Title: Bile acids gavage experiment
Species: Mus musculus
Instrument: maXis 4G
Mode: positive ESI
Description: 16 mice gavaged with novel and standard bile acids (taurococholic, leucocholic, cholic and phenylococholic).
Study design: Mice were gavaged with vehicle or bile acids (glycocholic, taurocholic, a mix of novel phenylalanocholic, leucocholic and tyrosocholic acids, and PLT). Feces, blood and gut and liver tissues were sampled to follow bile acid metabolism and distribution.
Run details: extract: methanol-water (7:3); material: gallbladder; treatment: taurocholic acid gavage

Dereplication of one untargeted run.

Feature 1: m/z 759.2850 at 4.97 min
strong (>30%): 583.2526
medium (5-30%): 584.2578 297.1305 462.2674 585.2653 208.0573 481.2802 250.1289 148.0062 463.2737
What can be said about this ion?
Ion C39H43N4O12+, likely [M+H]+ of C39H42N4O12; structure open. Confidence 0.90.
Fragment ions: 463.2737: C32H35N2O+; 297.1305: C10H21N2O8+; 250.1289: C10H20NO6+; 208.0573: C5H10N3O6+

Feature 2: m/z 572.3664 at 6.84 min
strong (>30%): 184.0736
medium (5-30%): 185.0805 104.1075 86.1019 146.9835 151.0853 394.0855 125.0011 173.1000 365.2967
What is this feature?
Lipid LPC 22:4 (C30H54NO7P, [M+H]+); chains and positions are not fixed. Confidence 0.95.
Fragment ions: 185.0805: C9H13O4+; 184.0736: C5H15NO4P+; 146.9835: C4H4O4P+; 104.1075: C5H14NO+

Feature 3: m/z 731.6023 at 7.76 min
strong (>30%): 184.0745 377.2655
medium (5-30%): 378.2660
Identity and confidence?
sphingomyelin; SM 36:1;O2; C41H83N2O6P; [M+H]+.

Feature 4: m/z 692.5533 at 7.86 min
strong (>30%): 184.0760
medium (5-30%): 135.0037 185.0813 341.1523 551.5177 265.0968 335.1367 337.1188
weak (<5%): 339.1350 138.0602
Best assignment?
Lipid LPC 30:0 (C38H78NO7P, [M+H]+); chains and positions are not fixed. Confidence 1.00.
Fragment ions: 184.0760: C12H10NO+

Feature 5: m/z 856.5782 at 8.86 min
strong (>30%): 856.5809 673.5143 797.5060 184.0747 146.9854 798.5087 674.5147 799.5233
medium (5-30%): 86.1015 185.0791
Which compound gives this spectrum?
Ion C48H84NNaO8P+, likely [M+Na]+ of C48H84NO8P; structure open. Confidence 0.91.
Fragment ions: 856.5809: C48H84NNaO8P+ precursor; 799.5233: C45H77NaO8P+ (loss of C3H7N); 798.5087: C44H74NNaO8P+ (loss of C4H10)

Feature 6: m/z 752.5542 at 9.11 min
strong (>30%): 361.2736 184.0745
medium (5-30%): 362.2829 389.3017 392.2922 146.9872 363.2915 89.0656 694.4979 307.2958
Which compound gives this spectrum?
Ion formula C43H79NO7P+; adduct and structure open. Confidence 0.94.
Fragment ions: 392.2922: C20H43NO4P+; 361.2736: C23H37O3+; 184.0745: C5H15NO4P+
